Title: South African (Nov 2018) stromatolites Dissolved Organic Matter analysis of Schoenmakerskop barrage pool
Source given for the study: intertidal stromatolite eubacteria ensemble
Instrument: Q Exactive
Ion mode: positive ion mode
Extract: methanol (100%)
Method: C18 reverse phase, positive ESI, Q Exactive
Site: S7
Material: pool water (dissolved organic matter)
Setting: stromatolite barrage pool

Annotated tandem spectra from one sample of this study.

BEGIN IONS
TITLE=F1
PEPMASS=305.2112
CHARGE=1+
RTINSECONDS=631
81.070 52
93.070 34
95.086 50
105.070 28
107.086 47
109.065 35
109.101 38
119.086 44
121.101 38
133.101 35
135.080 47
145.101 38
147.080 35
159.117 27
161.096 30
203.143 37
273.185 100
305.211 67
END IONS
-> Composition C19H29O3+; not identified further.
Fragment ions: 81.070 C6H9+; 93.070 C7H9+; 95.086 C7H11+; 105.070 C8H9+; 107.086 C8H11+; 109.065 C7H9O+; 109.101 C8H13+; 119.086 C9H11+; 147.080 C10H11O+; 159.117 C12H15+; 161.096 C11H13O+; 203.143 C14H19O+; 273.185 C18H25O2+ (loss of CH4O); 305.211 C19H29O3+ precursor

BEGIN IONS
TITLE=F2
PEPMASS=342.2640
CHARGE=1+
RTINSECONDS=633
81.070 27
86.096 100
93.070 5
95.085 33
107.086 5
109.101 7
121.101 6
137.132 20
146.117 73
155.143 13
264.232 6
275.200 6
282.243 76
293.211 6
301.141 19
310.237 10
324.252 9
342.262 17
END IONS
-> Composition C19H36NO4+; not identified further. Likely class: Carboxylic acids and derivatives.
Fragment ions: 81.070 C6H9+; 86.096 C5H12N+; 93.070 C7H9+; 95.085 C7H11+; 107.086 C8H11+; 109.101 C8H13+; 137.132 C10H17+; 146.117 C7H16NO2+; 155.143 C10H19O+; 264.232 C17H30NO+ (loss of C2H6O3); 275.200 C18H27O2+ (loss of CH9NO2); 282.243 C17H32NO2+ (loss of C2H4O2); 293.211 C18H29O3+ (loss of CH7NO); 310.237 C18H32NO3+ (loss of CH4O); 342.262 C19H36NO4+ precursor

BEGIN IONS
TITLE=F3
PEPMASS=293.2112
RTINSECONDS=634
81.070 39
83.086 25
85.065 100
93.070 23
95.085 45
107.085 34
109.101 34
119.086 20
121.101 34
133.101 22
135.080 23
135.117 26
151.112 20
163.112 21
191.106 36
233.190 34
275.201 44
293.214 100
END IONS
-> Unknown.

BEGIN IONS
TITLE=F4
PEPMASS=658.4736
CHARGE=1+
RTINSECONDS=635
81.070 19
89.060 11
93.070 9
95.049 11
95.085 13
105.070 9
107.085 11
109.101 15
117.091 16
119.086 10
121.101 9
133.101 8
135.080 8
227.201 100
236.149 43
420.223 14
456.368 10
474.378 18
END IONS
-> Composition C32H68NO12+; not identified further.
Fragment ions: 81.070 C6H9+; 89.060 C4H9O2+; 93.070 C7H9+; 95.049 C6H7O+; 95.085 C7H11+; 105.070 C8H9+; 107.085 C8H11+; 109.101 C8H13+; 117.091 C6H13O2+; 119.086 C9H11+; 227.201 C14H27O2+; 236.149 C10H22NO5+

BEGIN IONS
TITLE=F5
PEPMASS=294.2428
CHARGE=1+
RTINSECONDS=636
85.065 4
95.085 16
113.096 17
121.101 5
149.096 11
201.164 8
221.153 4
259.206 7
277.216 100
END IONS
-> C18H32NO2+; most likely C18H28O2 as [M+NH4]+. No structure assigned.
Fragment ions: 85.065 C5H9O+; 95.085 C7H11+; 113.096 C7H13O+; 149.096 C10H13O+; 201.164 C15H21+ (loss of C3H11NO2); 221.153 C14H21O2+ (loss of C4H11N); 259.206 C18H27O+ (loss of H2O + NH3); 277.216 C18H29O2+ (loss of NH3)

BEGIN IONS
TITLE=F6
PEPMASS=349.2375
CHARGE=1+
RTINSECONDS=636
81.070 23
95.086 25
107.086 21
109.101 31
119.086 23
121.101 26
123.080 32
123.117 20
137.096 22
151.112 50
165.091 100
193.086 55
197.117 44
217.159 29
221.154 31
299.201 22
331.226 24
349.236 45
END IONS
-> Composition C21H33O4+; not identified further.
Fragment ions: 81.070 C6H9+; 95.086 C7H11+; 107.086 C8H11+; 109.101 C8H13+; 119.086 C9H11+; 123.117 C9H15+; 137.096 C9H13O+; 151.112 C10H15O+; 165.091 C10H13O2+; 193.086 C11H13O3+; 197.117 C11H17O3+; 217.159 C15H21O+; 221.154 C14H21O2+; 299.201 C20H27O2+ (loss of CH6O2); 331.226 C21H31O3+ (loss of H2O); 349.236 C21H33O4+ precursor

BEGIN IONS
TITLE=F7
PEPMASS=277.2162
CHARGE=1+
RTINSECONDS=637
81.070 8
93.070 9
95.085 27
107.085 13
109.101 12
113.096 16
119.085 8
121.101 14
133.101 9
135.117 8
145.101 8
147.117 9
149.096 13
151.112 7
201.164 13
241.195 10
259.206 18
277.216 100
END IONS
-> Composition C18H29O2+; not identified further.
Fragment ions: 81.070 C6H9+; 93.070 C7H9+; 95.085 C7H11+; 107.085 C8H11+; 109.101 C8H13+; 113.096 C7H13O+; 119.085 C9H11+; 135.117 C10H15+; 147.117 C11H15+; 149.096 C10H13O+; 151.112 C10H15O+; 201.164 C15H21+ (loss of C3H8O2); 241.195 C18H25+ (loss of 2 H2O); 259.206 C18H27O+ (loss of H2O); 277.216 C18H29O2+ precursor

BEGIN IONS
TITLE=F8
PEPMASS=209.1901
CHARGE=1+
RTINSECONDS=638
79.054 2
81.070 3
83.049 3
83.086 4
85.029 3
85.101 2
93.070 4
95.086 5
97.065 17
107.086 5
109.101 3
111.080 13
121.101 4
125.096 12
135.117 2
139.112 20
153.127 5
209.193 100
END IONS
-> Not annotated.

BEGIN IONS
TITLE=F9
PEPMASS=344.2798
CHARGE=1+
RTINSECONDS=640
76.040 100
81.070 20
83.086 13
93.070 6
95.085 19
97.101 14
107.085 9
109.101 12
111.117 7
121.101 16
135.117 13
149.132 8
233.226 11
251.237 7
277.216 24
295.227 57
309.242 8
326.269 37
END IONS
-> Composition C19H38NO4+; not identified further. Likely class: Carboxylic acids and derivatives.
Fragment ions: 76.040 C2H6NO2+; 81.070 C6H9+; 83.086 C6H11+; 93.070 C7H9+; 95.085 C7H11+; 97.101 C7H13+; 107.085 C8H11+; 109.101 C8H13+; 111.117 C8H15+; 135.117 C10H15+; 149.132 C11H17+; 233.226 C17H29+; 251.237 C17H31O+ (loss of C2H7NO3); 277.216 C18H29O2+ (loss of CH9NO2); 295.227 C18H31O3+ (loss of CH7NO); 309.242 C19H33O3+ (loss of H2O + NH3); 326.269 C19H36NO3+ (loss of H2O)

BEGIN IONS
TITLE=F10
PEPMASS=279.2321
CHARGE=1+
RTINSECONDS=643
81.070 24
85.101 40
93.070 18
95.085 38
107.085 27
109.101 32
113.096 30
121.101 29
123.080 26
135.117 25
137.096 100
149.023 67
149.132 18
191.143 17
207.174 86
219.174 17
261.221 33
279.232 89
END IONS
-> Composition C18H31O2+; not identified further.
Fragment ions: 81.070 C6H9+; 85.101 C6H13+; 93.070 C7H9+; 95.085 C7H11+; 107.085 C8H11+; 109.101 C8H13+; 113.096 C7H13O+; 135.117 C10H15+; 137.096 C9H13O+; 149.132 C11H17+; 191.143 C13H19O+ (loss of C5H12O); 207.174 C14H23O+ (loss of C4H8O); 219.174 C15H23O+ (loss of C3H8O); 261.221 C18H29O+ (loss of H2O); 279.232 C18H31O2+ precursor

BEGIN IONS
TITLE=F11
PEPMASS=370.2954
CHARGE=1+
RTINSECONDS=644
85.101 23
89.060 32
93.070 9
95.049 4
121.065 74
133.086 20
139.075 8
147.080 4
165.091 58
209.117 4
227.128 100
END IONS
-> C21H40NO4+; most likely C21H36O4 as [M+NH4]+. No structure assigned. Likely class: Phenol ethers.
Fragment ions: 85.101 C6H13+; 93.070 C7H9+; 95.049 C6H7O+; 121.065 C8H9O+; 139.075 C8H11O2+; 147.080 C10H11O+; 165.091 C10H13O2+; 227.128 C12H19O4+
Ranked candidates for C21H36O4 [M+NH4]+: CCCCCCC(C)(C)c1ccc(OCCOCCOCCO)cc1 0.29; not listed 0.71

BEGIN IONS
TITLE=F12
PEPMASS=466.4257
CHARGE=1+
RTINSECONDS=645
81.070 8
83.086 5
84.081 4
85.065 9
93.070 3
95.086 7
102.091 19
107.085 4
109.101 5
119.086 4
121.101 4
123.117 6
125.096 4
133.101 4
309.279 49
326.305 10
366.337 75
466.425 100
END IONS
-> Composition C29H56NO3+; not identified further. Likely class: Fatty Acyls.
Fragment ions: 81.070 C6H9+; 83.086 C6H11+; 84.081 C5H10N+; 85.065 C5H9O+; 93.070 C7H9+; 95.086 C7H11+; 102.091 C5H12NO+; 107.085 C8H11+; 109.101 C8H13+; 119.086 C9H11+; 123.117 C9H15+; 125.096 C8H13O+; 309.279 C20H37O2+; 326.305 C20H40NO2+; 366.337 C23H44NO2+; 466.425 C29H56NO3+ precursor
